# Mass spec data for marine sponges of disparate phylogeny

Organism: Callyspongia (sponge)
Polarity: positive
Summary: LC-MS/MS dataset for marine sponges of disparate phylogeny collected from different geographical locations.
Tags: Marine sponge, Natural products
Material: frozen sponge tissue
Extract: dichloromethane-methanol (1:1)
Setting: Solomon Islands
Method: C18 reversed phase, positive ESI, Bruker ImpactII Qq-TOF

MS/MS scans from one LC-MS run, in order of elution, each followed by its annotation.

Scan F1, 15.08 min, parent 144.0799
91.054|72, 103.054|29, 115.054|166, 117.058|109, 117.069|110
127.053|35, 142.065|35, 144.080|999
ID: Fragments: 127.053 C10H7+, 117.069 C9H9+, 115.054 C9H7+, 91.054 C7H7+. The ion is C10H10N+.

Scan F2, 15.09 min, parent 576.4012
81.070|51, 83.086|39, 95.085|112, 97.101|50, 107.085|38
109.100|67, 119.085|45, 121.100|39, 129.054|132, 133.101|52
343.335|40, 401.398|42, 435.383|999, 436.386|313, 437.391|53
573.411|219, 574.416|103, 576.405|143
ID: Peaks explained: 435.383 C28H51O3+, 133.101 C10H13+, 129.054 C6H9O3+, 109.100 C8H13+, 95.085 C7H11+, 81.070 C6H9+. The ion is C30H59NO7P+. Class: Glycerophospholipids.

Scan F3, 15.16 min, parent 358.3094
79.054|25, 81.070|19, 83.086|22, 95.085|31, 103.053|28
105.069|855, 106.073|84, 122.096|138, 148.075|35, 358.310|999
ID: Assigned ions: 148.075 C9H10NO+, 122.096 C8H12N+, 105.069 C8H9+. C24H40NO+; most likely C24H39NO as [M+H]+. No structure assigned.

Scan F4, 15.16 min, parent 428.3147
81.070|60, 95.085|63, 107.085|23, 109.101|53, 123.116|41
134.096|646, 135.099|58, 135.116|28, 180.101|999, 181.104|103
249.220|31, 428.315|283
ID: Main product ions: 180.101 C10H14NO2+, 134.096 C9H12N+. C27H42NO3+; most likely C27H41NO3 as [M+H]+. No structure assigned. Class: Macrolide lactams.
Possible structures for C27H41NO3 [M+H]+ (probability): C=CCCCC1CC(C)CCC(C)CC(C)C(=O)N(C)C(Cc2ccccc2)C(=O)O1, p=0.17; not listed, p=0.83

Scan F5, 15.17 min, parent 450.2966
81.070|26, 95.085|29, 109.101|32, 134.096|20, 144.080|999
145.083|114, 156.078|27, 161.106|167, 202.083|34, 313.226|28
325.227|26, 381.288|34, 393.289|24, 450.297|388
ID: C27H41NNaO3+; most likely C27H41NO3 as [M+Na]+. No structure assigned. Class: Macrolide lactams. This ion alone may not settle the call.

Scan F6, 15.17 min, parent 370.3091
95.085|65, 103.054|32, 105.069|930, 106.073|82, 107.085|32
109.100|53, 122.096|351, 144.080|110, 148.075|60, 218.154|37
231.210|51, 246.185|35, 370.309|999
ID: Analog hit: FA 16:1 amide of phenethylamine | [M+H]+ | delta +12.0000 | +C. 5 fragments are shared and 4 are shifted. So [M+H]+ of C25H39NO. The scaffold is a hypothesis.

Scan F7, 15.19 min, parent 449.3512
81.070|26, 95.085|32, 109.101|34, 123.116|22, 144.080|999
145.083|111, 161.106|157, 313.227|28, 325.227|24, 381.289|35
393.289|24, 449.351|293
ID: Assigned ions: 161.106 C10H13N2+, 144.080 C10H10N+. C30H45N2O+; most likely C30H44N2O as [M+H]+. No structure assigned.
Possible structures for C30H44N2O [M+H]+ (probability): CC(C)=CCCC(C)=CCCC(C)=CCCC(C)CC(=O)NCCc1c[nH]c2ccccc12 (in silico), p=0.05; CC1=C(CCC(C)CC(=O)NCCc2c[nH]c3ccccc23)C2(C)CCCC(C)(C)C2CC1 (in silico), p=0.03; not listed, p=0.92

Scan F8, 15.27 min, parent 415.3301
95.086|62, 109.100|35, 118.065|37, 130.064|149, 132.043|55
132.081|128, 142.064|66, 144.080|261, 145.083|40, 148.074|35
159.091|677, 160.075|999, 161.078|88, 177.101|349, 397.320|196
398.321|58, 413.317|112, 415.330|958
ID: Fragments: 397.320 C26H41N2O+, 177.101 C10H13N2O+, 160.075 C10H10NO+, 159.091 C10H11N2+, 144.080 C10H10N+, 130.064 C9H8N+. [M+H]+ of C26H42N2O2: C16 0 N-Acyl Serotonin, CCCCCCCCCCCCCCCC(=O)NCCc1c[nH]c2ccc(O)cc12, or an isomer much like it. Class: Indoles and derivatives.
Possible structures for C26H42N2O2 [M+H]+ (probability): C16 0 N-Acyl Serotonin, CCCCCCCCCCCCCCCC(=O)NCCc1c[nH]c2ccc(O)cc12, p=0.39; N-[2-(1-hydroxyindol-3-yl)ethyl]hexadecanamide, CCCCCCCCCCCCCCCC(=O)NCCc1cn(O)c2ccccc12, p=0.06; not listed, p=0.55
